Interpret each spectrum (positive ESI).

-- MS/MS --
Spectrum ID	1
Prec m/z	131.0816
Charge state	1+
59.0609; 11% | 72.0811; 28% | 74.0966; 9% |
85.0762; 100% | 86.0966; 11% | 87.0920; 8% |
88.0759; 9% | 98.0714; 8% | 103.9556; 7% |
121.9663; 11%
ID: C5H11N2O2+; most likely C5H10N2O2 as [M+H]+. No structure assigned. Likely class: Carboxylic acids and derivatives. Confidence 0.96. Eluted at 480 s.
Candidates for C5H10N2O2 [M+H]+, with the chance of each: 5-methylpyrazolidine-3-carboxylic acid, CC1CC(C(=O)O)NN1 (40%); O=C(O)C1CCCNN1 (12%); 2-(ethyldiazenyl)propanoic acid, CCN=NC(C)C(=O)O (8%); piperazine-2-carboxylic acid, O=C(O)C1CNCCN1 (6%); 1-amino-l-proline, NN1CCCC1C(=O)O (5%); none of these (29%)
Fragment ions: 59.0609: C2H7N2+ (loss of C3H4O2); 72.0811: C4H10N+ (loss of CHNO2); 85.0762: C4H9N2+ (loss of CH2O2); 87.0920: C4H11N2+ (loss of CO2); 88.0759: C4H10NO+ (loss of HNCO)

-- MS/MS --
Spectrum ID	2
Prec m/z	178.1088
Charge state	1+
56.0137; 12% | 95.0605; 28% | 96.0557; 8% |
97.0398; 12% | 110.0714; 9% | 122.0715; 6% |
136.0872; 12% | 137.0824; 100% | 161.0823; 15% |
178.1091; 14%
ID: The ion is C8H12N5+. Confidence 1.00. Eluted at 480 s.
Fragment ions: 95.0605: C5H7N2+ (loss of C3H5N3); 96.0557: C4H6N3+ (loss of C4H6N2); 110.0714: C5H8N3+ (loss of C3H4N2); 122.0715: C6H8N3+ (loss of C2H4N2); 136.0872: C7H10N3+ (loss of CH2N2); 137.0824: C6H9N4+ (loss of C2H3N); 161.0823: C8H9N4+ (loss of NH3); 178.1091: C8H12N5+ (precursor)

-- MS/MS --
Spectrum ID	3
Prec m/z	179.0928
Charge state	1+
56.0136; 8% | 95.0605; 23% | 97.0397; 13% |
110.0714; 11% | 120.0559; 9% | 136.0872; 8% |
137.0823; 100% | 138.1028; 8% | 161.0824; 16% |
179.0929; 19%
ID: The ion is C8H11N4O+. Confidence 0.96. Eluted at 481 s.
Fragment ions: 56.0136: C2H2NO+; 95.0605: C5H7N2+ (loss of C3H4N2O); 97.0397: C4H5N2O+ (loss of C4H6N2); 110.0714: C5H8N3+ (loss of C3H3NO); 120.0559: C6H6N3+ (loss of C2H5NO); 136.0872: C7H10N3+ (loss of HNCO); 137.0823: C6H9N4+ (loss of C2H2O); 161.0824: C8H9N4+ (loss of H2O); 179.0929: C8H11N4O+ (precursor)

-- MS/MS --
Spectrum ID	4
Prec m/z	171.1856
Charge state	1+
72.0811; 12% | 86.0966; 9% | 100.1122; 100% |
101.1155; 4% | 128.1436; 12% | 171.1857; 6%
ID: The ion is C10H23N2+. Confidence 1.00. Eluted at 484 s.
Fragment ions: 72.0811: C4H10N+ (loss of C6H13N); 86.0966: C5H12N+ (loss of C5H11N); 100.1122: C6H14N+ (loss of C4H9N); 128.1436: C8H18N+ (loss of C2H5N); 171.1857: C10H23N2+ (precursor)

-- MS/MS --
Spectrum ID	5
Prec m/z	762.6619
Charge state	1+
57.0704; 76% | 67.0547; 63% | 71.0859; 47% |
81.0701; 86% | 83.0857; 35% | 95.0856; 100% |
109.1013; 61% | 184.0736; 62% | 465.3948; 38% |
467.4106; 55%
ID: Formula only (level 4): ion C47H88NO6+; adduct uncertain. Eluted at 485 s.
Fragment ions: 57.0704: C4H9+; 67.0547: C5H7+; 71.0859: C5H11+; 81.0701: C6H9+; 83.0857: C6H11+; 95.0856: C7H11+; 109.1013: C8H13+; 184.0736: C9H12O4+•; 465.3948: C29H53O4+; 467.4106: C29H55O4+

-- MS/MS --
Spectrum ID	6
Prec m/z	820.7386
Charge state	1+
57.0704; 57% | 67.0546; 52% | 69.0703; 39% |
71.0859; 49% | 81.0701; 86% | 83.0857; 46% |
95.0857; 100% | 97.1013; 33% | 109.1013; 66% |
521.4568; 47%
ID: [M+NH4]+ of TG 48:2, C51H94O6 (rule-based lipid annotation). Only the total of carbons and double bonds is known. Eluted at 487 s.
Fragment ions: 57.0704: C4H9+; 67.0546: C5H7+; 69.0703: C5H9+; 71.0859: C5H11+; 81.0701: C6H9+; 83.0857: C6H11+; 95.0857: C7H11+; 97.1013: C7H13+; 109.1013: C8H13+; 521.4568: C33H61O4+

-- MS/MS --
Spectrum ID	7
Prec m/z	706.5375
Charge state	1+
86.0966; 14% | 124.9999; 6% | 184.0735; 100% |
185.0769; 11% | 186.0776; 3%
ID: PC 30:0, C38H76NO8P, [M+H]+; phosphatidylcholine by its class-specific fragments. Eluted at 491 s.
Fragment ions: 86.0966: C5H12N+; 124.9999: C2H6O4P+; 184.0735: C5H15NO4P+

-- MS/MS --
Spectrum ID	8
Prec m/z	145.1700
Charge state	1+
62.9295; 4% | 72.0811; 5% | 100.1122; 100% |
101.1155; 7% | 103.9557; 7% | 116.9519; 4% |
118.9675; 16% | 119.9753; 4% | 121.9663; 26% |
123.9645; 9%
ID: C8H21N2+; most likely C8H20N2 as [M+H]+. No structure assigned. Likely class: Organonitrogen compounds. Confidence 0.97. Eluted at 493 s.
Fragment ions: 72.0811: C4H10N+ (loss of C4H11N); 100.1122: C6H14N+ (loss of C2H7N)

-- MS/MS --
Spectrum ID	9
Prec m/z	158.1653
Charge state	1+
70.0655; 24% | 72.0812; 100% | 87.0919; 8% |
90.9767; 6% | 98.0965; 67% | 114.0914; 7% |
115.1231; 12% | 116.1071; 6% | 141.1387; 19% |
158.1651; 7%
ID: C8H20N3+; most likely C8H19N3 as [M+H]+. No structure assigned. Likely class: Organonitrogen compounds. Confidence 0.94. Eluted at 493 s.
Candidates for C8H19N3 [M+H]+, with the chance of each: 1,4,7-Triazacycloundecane, C1CCNCCNCCNC1 (50%); 1,4,8-triazacycloundecane, C1CNCCCNCCNC1 (5%); none of these (45%)
Fragment ions: 70.0655: C4H8N+ (loss of C4H12N2); 72.0812: C4H10N+ (loss of C4H10N2); 87.0919: C4H11N2+ (loss of C4H9N); 98.0965: C6H12N+ (loss of C2H8N2); 115.1231: C6H15N2+ (loss of C2H5N); 141.1387: C8H17N2+ (loss of NH3); 158.1651: C8H20N3+ (precursor)

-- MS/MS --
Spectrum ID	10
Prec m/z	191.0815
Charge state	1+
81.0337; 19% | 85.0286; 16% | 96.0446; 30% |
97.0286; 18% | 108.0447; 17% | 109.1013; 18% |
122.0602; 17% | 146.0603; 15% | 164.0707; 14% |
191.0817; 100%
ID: The ion is C10H11N2O2+. Confidence 0.94. Eluted at 529 s.
Fragment ions: 81.0337: C5H5O+; 85.0286: C4H5O2+; 96.0446: C5H6NO+ (loss of C5H5NO); 97.0286: C5H5O2+ (loss of C5H6N2); 108.0447: C6H6NO+ (loss of C4H5NO); 122.0602: C7H8NO+ (loss of C3H3NO); 146.0603: C9H8NO+ (loss of CH3NO); 164.0707: C9H10NO2+ (loss of HCN); 191.0817: C10H11N2O2+ (precursor)

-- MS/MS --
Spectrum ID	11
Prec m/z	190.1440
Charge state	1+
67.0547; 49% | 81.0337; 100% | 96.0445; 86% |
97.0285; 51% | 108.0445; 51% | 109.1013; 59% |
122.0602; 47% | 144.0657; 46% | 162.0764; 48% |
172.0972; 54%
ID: The ion is C9H20NO3+. Confidence 0.94. Eluted at 529 s.
Fragment ions: 67.0547: C5H7+; 81.0337: C5H5O+; 97.0285: C5H5O2+ (loss of C4H15NO); 109.1013: C8H13+ (loss of CH7NO3)

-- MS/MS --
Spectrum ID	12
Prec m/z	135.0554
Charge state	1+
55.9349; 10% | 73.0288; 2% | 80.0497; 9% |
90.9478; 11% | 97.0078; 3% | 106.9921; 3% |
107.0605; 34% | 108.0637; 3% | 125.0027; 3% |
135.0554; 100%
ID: The ion is C7H7N2O+. Confidence 1.00. Eluted at 530 s.
Fragment ions: 80.0497: C5H6N+ (loss of C2HNO); 107.0605: C6H7N2+ (loss of CO); 135.0554: C7H7N2O+ (precursor)

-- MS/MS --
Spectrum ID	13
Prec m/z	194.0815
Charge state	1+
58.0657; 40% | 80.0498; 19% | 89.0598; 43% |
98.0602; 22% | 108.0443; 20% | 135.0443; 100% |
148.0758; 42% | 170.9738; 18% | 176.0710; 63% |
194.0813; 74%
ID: The ion is C10H12NO3+. Confidence 0.99. Eluted at 534 s.
Fragment ions: 58.0657: C3H8N+; 80.0498: C5H6N+; 89.0598: C4H9O2+; 98.0602: C5H8NO+ (loss of C5H4O2); 108.0443: C6H6NO+ (loss of C4H6O2); 135.0443: C8H7O2+ (loss of C2H5NO); 148.0758: C9H10NO+ (loss of CH2O2); 176.0710: C10H10NO2+ (loss of H2O); 194.0813: C10H12NO3+ (precursor)

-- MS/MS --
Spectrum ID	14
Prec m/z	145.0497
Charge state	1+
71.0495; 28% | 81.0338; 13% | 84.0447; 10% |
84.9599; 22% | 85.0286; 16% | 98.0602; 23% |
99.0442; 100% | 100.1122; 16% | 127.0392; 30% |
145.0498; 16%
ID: The ion is C6H9O4+. Confidence 1.00. Eluted at 535 s.
Fragment ions: 71.0495: C4H7O+ (loss of C2H2O3); 81.0338: C5H5O+ (loss of CH2O2 + H2O); 85.0286: C4H5O2+ (loss of C2H4O2); 99.0442: C5H7O2+ (loss of CH2O2); 127.0392: C6H7O3+ (loss of H2O); 145.0498: C6H9O4+ (precursor)

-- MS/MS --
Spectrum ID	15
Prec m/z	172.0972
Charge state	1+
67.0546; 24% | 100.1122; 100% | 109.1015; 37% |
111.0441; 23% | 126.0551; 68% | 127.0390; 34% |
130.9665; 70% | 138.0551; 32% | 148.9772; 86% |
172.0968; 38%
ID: The ion is C8H14NO3+. Confidence 0.94. Eluted at 554 s.
Fragment ions: 67.0546: C5H7+; 100.1122: C6H14N+ (loss of C2O3); 111.0441: C6H7O2+ (loss of C2H7NO); 126.0551: C6H8NO2+ (loss of C2H6O); 127.0390: C6H7O3+ (loss of C2H7N); 138.0551: C7H8NO2+ (loss of CH6O); 172.0968: C8H14NO3+ (precursor)

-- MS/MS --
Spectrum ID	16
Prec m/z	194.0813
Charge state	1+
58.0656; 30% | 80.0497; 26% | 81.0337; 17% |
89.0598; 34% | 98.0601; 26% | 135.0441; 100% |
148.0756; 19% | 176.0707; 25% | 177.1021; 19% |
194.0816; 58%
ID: The ion is C10H12NO3+. Confidence 0.99. Eluted at 559 s.
Fragment ions: 58.0656: C3H8N+; 80.0497: C5H6N+; 81.0337: C5H5O+; 89.0598: C4H9O2+; 98.0601: C5H8NO+ (loss of C5H4O2); 135.0441: C8H7O2+ (loss of C2H5NO); 148.0756: C9H10NO+ (loss of CH2O2); 176.0707: C10H10NO2+ (loss of H2O); 194.0816: C10H12NO3+ (precursor)

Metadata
Species: Homo sapiens
Acquired on: Q Exactive
Material: human milk
Accession: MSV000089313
